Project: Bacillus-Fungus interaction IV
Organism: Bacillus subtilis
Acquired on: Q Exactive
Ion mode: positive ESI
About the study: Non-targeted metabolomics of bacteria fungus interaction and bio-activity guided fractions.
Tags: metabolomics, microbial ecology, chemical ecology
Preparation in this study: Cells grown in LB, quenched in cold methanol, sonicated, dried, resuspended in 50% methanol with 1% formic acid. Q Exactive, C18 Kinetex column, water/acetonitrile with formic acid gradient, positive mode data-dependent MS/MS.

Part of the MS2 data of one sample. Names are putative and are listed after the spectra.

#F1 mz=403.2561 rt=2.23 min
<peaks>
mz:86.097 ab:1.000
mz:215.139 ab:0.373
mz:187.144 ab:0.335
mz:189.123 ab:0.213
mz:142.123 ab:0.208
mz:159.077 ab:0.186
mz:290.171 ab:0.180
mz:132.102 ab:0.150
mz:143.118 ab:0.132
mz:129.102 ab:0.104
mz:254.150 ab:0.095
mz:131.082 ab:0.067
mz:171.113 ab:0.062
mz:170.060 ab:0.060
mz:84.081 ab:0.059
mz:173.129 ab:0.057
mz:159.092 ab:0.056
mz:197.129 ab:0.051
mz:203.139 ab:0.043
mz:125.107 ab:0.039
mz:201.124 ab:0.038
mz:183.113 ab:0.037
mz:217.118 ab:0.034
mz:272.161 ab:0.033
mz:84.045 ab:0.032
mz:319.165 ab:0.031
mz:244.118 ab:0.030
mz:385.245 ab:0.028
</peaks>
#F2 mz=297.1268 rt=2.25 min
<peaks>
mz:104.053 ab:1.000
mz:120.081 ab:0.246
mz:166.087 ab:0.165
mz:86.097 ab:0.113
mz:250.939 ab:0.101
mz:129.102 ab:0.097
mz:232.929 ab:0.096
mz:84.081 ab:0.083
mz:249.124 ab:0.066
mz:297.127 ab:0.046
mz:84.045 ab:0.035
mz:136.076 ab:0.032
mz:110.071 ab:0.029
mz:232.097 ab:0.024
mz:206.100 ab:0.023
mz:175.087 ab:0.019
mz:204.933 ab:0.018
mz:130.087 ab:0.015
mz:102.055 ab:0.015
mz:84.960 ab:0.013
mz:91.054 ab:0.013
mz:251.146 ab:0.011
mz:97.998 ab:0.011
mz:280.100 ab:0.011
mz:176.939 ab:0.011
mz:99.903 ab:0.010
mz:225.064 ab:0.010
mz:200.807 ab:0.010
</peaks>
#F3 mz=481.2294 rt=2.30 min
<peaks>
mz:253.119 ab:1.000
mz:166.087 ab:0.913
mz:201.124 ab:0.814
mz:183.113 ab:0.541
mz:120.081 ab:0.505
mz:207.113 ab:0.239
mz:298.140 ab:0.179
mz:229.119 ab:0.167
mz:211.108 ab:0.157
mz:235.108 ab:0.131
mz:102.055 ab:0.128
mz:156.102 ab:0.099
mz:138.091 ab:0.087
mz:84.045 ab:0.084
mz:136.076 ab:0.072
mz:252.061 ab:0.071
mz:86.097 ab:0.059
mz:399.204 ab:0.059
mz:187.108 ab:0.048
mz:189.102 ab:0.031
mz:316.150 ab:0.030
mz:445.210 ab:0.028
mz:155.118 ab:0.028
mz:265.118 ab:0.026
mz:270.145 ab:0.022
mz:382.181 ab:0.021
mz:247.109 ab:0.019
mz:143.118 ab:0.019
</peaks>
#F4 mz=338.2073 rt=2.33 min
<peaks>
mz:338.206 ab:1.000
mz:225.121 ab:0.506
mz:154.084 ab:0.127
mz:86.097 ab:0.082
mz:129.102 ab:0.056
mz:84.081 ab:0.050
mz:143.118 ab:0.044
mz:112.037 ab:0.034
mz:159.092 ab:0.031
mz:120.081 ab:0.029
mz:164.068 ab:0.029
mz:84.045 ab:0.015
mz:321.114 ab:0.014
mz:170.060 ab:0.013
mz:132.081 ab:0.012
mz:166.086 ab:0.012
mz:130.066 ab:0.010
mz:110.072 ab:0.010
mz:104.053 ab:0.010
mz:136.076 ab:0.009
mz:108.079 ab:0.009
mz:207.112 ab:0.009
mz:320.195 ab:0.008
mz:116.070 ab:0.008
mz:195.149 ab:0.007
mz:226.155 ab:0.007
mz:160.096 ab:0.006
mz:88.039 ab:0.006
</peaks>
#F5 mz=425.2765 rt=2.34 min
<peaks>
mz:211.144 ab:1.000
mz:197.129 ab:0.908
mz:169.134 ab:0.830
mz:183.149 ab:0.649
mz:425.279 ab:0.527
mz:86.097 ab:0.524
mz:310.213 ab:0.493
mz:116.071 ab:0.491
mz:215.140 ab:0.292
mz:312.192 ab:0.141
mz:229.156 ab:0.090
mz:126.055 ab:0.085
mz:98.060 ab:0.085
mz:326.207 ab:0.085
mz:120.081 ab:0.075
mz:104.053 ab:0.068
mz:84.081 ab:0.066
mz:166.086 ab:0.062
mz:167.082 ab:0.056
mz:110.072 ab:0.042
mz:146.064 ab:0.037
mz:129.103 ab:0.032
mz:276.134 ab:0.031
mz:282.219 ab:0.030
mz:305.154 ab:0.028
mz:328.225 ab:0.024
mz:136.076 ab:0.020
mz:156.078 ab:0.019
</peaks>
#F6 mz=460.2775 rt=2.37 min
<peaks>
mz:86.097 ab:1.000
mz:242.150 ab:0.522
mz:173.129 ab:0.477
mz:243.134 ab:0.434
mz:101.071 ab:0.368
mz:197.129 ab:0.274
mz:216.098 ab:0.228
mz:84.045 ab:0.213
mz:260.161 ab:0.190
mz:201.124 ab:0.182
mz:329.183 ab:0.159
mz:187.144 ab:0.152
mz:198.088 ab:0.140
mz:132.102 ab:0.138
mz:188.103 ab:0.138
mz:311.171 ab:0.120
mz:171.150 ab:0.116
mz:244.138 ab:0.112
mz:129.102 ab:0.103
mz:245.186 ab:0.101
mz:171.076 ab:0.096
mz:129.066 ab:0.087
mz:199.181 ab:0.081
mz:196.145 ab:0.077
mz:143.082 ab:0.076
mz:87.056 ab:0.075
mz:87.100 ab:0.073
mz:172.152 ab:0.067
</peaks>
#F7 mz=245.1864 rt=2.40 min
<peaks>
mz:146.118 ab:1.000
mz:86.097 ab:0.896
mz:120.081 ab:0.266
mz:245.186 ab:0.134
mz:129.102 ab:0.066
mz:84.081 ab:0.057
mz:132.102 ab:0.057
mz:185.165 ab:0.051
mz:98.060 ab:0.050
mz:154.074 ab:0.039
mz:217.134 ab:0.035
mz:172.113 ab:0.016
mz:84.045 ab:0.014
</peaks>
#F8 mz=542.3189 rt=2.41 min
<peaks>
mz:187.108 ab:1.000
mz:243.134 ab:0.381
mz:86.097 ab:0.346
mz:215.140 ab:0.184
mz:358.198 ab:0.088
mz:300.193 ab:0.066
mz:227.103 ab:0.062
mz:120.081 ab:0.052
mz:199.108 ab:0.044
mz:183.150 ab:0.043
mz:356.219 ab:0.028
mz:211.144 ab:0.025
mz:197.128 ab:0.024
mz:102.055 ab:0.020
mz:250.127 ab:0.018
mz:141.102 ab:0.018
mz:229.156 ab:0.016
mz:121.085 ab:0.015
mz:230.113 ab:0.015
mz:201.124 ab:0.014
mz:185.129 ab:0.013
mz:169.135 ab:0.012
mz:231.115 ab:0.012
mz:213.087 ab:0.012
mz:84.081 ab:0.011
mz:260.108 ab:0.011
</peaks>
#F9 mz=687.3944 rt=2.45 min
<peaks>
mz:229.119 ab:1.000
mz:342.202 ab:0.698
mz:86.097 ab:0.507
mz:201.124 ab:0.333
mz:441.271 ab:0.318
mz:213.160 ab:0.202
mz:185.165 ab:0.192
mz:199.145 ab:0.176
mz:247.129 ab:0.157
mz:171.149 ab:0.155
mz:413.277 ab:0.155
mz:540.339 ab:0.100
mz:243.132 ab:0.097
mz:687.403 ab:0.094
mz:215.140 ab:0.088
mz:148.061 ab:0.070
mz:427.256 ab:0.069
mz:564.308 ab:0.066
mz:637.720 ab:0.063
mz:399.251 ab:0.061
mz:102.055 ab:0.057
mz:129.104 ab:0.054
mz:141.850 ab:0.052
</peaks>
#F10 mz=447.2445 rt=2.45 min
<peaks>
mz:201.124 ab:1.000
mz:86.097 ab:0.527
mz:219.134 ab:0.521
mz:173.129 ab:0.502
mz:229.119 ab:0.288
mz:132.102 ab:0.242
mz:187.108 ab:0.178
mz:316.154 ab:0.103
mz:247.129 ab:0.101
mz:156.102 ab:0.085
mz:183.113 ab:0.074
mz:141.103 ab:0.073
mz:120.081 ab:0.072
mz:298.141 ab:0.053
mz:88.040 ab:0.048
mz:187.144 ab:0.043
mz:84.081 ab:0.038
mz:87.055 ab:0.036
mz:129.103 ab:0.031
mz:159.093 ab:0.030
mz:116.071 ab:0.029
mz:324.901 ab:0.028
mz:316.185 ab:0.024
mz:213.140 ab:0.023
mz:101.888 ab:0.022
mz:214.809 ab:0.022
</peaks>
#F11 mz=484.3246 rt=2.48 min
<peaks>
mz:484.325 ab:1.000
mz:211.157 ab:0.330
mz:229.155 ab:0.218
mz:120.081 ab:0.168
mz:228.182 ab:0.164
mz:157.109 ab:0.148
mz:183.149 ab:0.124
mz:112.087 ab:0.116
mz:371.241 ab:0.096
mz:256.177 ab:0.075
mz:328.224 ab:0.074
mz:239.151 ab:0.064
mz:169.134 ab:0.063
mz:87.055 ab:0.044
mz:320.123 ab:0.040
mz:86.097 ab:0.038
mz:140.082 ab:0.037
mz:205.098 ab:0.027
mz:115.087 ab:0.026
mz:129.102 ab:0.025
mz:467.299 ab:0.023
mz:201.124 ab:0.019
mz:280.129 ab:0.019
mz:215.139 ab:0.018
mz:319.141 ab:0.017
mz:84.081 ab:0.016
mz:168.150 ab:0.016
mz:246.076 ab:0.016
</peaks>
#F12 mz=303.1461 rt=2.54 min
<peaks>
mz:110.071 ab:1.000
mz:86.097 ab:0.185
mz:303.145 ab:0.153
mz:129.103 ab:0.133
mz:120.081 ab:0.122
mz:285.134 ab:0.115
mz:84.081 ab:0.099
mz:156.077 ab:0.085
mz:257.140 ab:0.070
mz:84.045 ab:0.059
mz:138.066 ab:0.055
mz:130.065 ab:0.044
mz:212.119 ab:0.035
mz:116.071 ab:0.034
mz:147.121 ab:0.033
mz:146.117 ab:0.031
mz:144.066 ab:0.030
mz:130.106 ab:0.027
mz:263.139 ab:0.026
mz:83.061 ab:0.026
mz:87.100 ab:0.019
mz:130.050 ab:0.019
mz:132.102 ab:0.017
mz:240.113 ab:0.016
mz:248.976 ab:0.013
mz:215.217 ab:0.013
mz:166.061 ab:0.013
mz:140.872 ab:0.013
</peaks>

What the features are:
F1 (403.2561): Likely formula C18H34N4O6 ([M+H]+, ion C18H35N4O6+). (p = 0.97).
Annotated peaks: m/z 290.171 C12H24N3O5+ loss of C6H11NO | m/z 254.150 C12H20N3O3+ loss of C6H15NO3 | m/z 215.139 C10H19N2O3+ loss of C8H16N2O3 | m/z 203.139 C9H19N2O3+ | m/z 197.129 C10H17N2O2+ | m/z 189.123 C8H17N2O3+ | m/z 187.144 C9H19N2O2+ | m/z 173.129 C8H17N2O2+ | m/z 171.113 C8H15N2O2+ | m/z 170.060 C11H8NO+ | m/z 159.092 C10H11N2+ | m/z 159.077 C6H11N2O3+ | m/z 143.118 C7H15N2O+ | m/z 142.123 C8H16NO+ | m/z 132.102 C6H14NO2+ | m/z 131.082 C5H11N2O2+ | m/z 129.102 C6H13N2O+ | m/z 86.097 C5H12N+ | m/z 84.081 C5H10N+
F2 (297.1268): [M+H]+ of C14H20N2O3S. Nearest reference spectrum H-Met-Phe-OH, CSCCC(N)C(=O)NC(Cc1ccccc1)C(=O)O; the fit is partial, so an isomer is as likely.
Annotated peaks: m/z 297.127 C14H21N2O3S+ (precursor) | m/z 249.124 C13H17N2O3+ loss of CH4S | m/z 232.097 C13H14NO3+ loss of CH7NS | m/z 206.100 C12H16NS+ loss of C2H5NO3 | m/z 175.087 C10H11N2O+ loss of C4H10O2S | m/z 166.087 C9H12NO2+ loss of C5H9NOS | m/z 120.081 C8H10N+ loss of C6H11NO3S | m/z 104.053 C4H10NS+ loss of C10H11NO3 | m/z 91.054 C7H7+ | m/z 86.097 C5H12N+ | m/z 84.081 C5H10N+ | m/z 84.045 C4H6NO+
F3 (481.2294): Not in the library, but it fragments like Glu-Val-Phe (CC(C)C(NC(=O)C(N)CCC(=O)O)C(=O)NC(Cc1ccccc1)C(=O)O) offset by +87.0320 = +C3H5NO2. Likely C22H32N4O8, observed as [M+H]+. Treat the relationship as a lead only.
Annotated peaks: m/z 316.150 C13H22N3O6+ loss of C9H11NO2 | m/z 298.140 C13H20N3O5+ loss of C9H13NO3 | m/z 270.145 C12H20N3O4+ | m/z 253.119 C12H17N2O4+ | m/z 229.119 C10H17N2O4+ | m/z 211.108 C10H15N2O3+ | m/z 207.113 C11H15N2O2+ | m/z 201.124 C9H17N2O3+ | m/z 183.113 C9H15N2O2+ | m/z 166.087 C9H12NO2+ | m/z 156.102 C8H14NO2+ | m/z 155.118 C8H15N2O+ | m/z 138.091 C8H12NO+ | m/z 120.081 C8H10N+ | m/z 102.055 C4H8NO2+ | m/z 84.045 C4H6NO+
F4 (338.2073): Likely formula C15H29N3O4 ([M+Na]+, ion C15H29N3NaO4+).
Annotated peaks: m/z 338.206 C15H29N3NaO4+ (precursor) | m/z 225.121 C9H18N2NaO3+ loss of C6H11NO | m/z 164.068 C7H11NNaO2+ loss of C8H18N2O2 | m/z 159.092 C10H11N2+ loss of C5H18NNaO4 | m/z 154.084 C6H13NNaO2+ loss of C9H16N2O2 | m/z 143.118 C7H15N2O+ loss of C8H14NNaO3 | m/z 129.102 C6H13N2O+ | m/z 120.081 C8H10N+ | m/z 112.037 C3H7NNaO2+ | m/z 86.097 C5H12N+ | m/z 84.081 C5H10N+
F5 (425.2765): Likely formula C21H36N4O5 ([M+H]+, ion C21H37N4O5+). (p = 0.98).
Annotated peaks: m/z 425.279 C21H37N4O5+ (precursor) | m/z 326.207 C16H28N3O4+ loss of C5H9NO | m/z 312.192 C15H26N3O4+ loss of C6H11NO | m/z 310.213 C16H28N3O3+ loss of C5H9NO2 | m/z 229.156 C11H21N2O3+ loss of C10H16N2O2 | m/z 215.140 C10H19N2O3+ | m/z 211.144 C11H19N2O2+ | m/z 197.129 C10H17N2O2+ | m/z 183.149 C10H19N2O+ | m/z 169.134 C9H17N2O+ | m/z 167.082 C8H11N2O2+ | m/z 166.086 C9H12NO2+ | m/z 126.055 C6H8NO2+ | m/z 120.081 C8H10N+ | m/z 116.071 C5H10NO2+ | m/z 110.072 C5H8N3+ | m/z 98.060 C5H8NO+ | m/z 86.097 C5H12N+ | m/z 84.081 C5H10N+
Candidates for C21H36N4O5 [M+H]+, with the chance of each: 14% CC(C)CC(N)C(=O)N1CCCC1C(=O)NC(C(=O)N1CCCC1C(=O)O)C(C)C (in silico) | 4% CCC(C)C(N)C(=O)N1CCCC1C(=O)NC(C(=O)N1CCCC1C(=O)O)C(C)C (in silico) | 82% other
F6 (460.2775): Likely formula C20H37N5O7 ([M+H]+, ion C20H38N5O7+). (p = 0.95).
Annotated peaks: m/z 329.183 C14H25N4O5+ loss of C6H13NO2 | m/z 311.171 C14H23N4O4+ loss of C6H15NO3 | m/z 260.161 C11H22N3O4+ | m/z 245.186 C12H25N2O3+ | m/z 243.134 C11H19N2O4+ | m/z 242.150 C11H20N3O3+ | m/z 216.098 C8H14N3O4+ | m/z 201.124 C9H17N2O3+ | m/z 199.181 C11H23N2O+ | m/z 198.088 C8H12N3O3+ | m/z 197.129 C10H17N2O2+ | m/z 196.145 C10H18N3O+ | m/z 188.103 C7H14N3O3+ | m/z 187.144 C9H19N2O2+ | m/z 173.129 C8H17N2O2+ | m/z 171.150 C9H19N2O+ | m/z 171.076 C7H11N2O3+ | m/z 143.082 C6H11N2O2+ | m/z 132.102 C6H14NO2+ | m/z 129.102 C6H13N2O+ | m/z 129.066 C5H9N2O2+ | m/z 101.071 C4H9N2O+ | m/z 87.056 C3H7N2O+ | m/z 86.097 C5H12N+ | m/z 84.045 C4H6NO+
F7 (245.1864): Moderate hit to H-Leu-Ile-OH, C(=O)(NC(C(=O)O)C(C)CC)C(N)CC(C)C; C12H24N2O3 as [M+H]+. The formula is firmer than the structure.
Annotated peaks: m/z 245.186 C12H25N2O3+ (precursor) | m/z 185.165 C10H21N2O+ loss of C2H4O2 | m/z 146.118 C7H16NO2+ loss of C5H9NO | m/z 132.102 C6H14NO2+ loss of C6H11NO | m/z 129.102 C6H13N2O+ loss of C6H12O2 | m/z 120.081 C8H10N+ loss of C4H15NO3 | m/z 86.097 C5H12N+ loss of C7H13NO3 | m/z 84.081 C5H10N+ loss of C7H15NO3
F8 (542.3189): Likely formula C25H43N5O8 ([M+H]+, ion C25H44N5O8+).
Annotated peaks: m/z 358.198 C16H28N3O6+ loss of C9H16N2O2 | m/z 300.193 C14H26N3O4+ | m/z 243.134 C11H19N2O4+ | m/z 227.103 C10H15N2O4+ | m/z 215.140 C10H19N2O3+ | m/z 199.108 C9H15N2O3+ | m/z 187.108 C8H15N2O3+ | m/z 183.150 C10H19N2O+ | m/z 120.081 C8H10N+ | m/z 86.097 C5H12N+
F9 (687.3944): Likely formula C31H54N6O11 ([M+H]+, ion C31H55N6O11+). (p = 0.94).
Annotated peaks: m/z 413.277 C20H37N4O5+ | m/z 399.251 C20H35N2O6+ | m/z 342.202 C16H28N3O5+ | m/z 247.129 C10H19N2O5+ | m/z 229.119 C10H17N2O4+ | m/z 213.160 C11H21N2O2+ | m/z 201.124 C9H17N2O3+ | m/z 199.145 C10H19N2O2+ | m/z 185.165 C10H21N2O+ | m/z 171.149 C9H19N2O+ | m/z 148.061 C5H10NO4+ | m/z 102.055 C4H8NO2+ | m/z 86.097 C5H12N+
F10 (447.2445): Likely formula C19H34N4O8 ([M+H]+, ion C19H35N4O8+).
Annotated peaks: m/z 316.154 C18H22NO4+ loss of CH13N3O4 | m/z 247.129 C10H19N2O5+ | m/z 229.119 C10H17N2O4+ | m/z 219.134 C9H19N2O4+ | m/z 201.124 C9H17N2O3+ | m/z 187.144 C9H19N2O2+ | m/z 187.108 C8H15N2O3+ | m/z 183.113 C9H15N2O2+ | m/z 173.129 C8H17N2O2+ | m/z 156.102 C8H14NO2+ | m/z 141.103 C7H13N2O+ | m/z 132.102 C6H14NO2+ | m/z 120.081 C8H10N+ | m/z 88.040 C3H6NO2+ | m/z 86.097 C5H12N+
F11 (484.3246): Likely formula C22H41N7O5 ([M+H]+, ion C22H42N7O5+). (p = 0.96).
Annotated peaks: m/z 484.325 C22H42N7O5+ (precursor) | m/z 467.299 C22H39N6O5+ loss of NH3 | m/z 371.241 C16H31N6O4+ loss of C6H11NO | m/z 328.224 C16H30N3O4+ loss of C6H12N4O | m/z 280.129 C13H18N3O4+ | m/z 256.177 C11H22N5O2+ | m/z 246.076 C13H12NO4+ | m/z 239.151 C11H19N4O2+ | m/z 229.155 C11H21N2O3+ | m/z 228.182 C10H22N5O+ | m/z 215.139 C10H19N2O3+ | m/z 205.098 C11H13N2O2+ | m/z 201.124 C9H17N2O3+ | m/z 183.149 C10H19N2O+ | m/z 169.134 C9H17N2O+ | m/z 168.150 C9H18N3+ | m/z 157.109 C6H13N4O+ | m/z 140.082 C6H10N3O+ | m/z 129.102 C6H13N2O+ | m/z 120.081 C8H10N+ | m/z 115.087 C5H11N2O+ | m/z 112.087 C5H10N3+ | m/z 87.055 C3H7N2O+ | m/z 86.097 C5H12N+ | m/z 84.081 C5H10N+
Candidates for C22H41N7O5 [M+H]+, with the chance of each: 8% CCC(C)C(NC(=O)C1CCCN1C(=O)C(NC(=O)C(N)CCCNC(=N)N)C(C)C)C(=O)O (in silico) | 7% CC(C)CC(NC(=O)C1CCCN1C(=O)C(NC(=O)C(N)CCCNC(=N)N)C(C)C)C(=O)O (in silico) | 85% other
F12 (303.1461): Likely formula C15H18N4O3 ([M+H]+, ion C15H19N4O3+). (p = 0.94).
Annotated peaks: m/z 303.145 C15H19N4O3+ (precursor) | m/z 285.134 C15H17N4O2+ loss of H2O | m/z 257.140 C14H17N4O+ loss of CH2O2 | m/z 156.077 C6H10N3O2+ loss of C9H9NO | m/z 138.066 C6H8N3O+ loss of C9H11NO2 | m/z 130.065 C9H8N+ loss of C6H11N3O3 | m/z 129.103 C6H13N2O+ loss of C9H6N2O2 | m/z 120.081 C8H10N+ loss of C7H9N3O3 | m/z 110.071 C5H8N3+ loss of C10H11NO3 | m/z 86.097 C5H12N+ | m/z 84.081 C5H10N+ | m/z 84.045 C4H6NO+
Candidates for C15H18N4O3 [M+H]+, with the chance of each: 18% Histidinyl-Phenylalanine, NC(Cc1cnc[nH]1)C(=O)NC(Cc1ccccc1)C(=O)O | 4% Phe-his, NC(Cc1ccccc1)C(=O)NC(Cc1cnc[nH]1)C(=O)O | 78% other
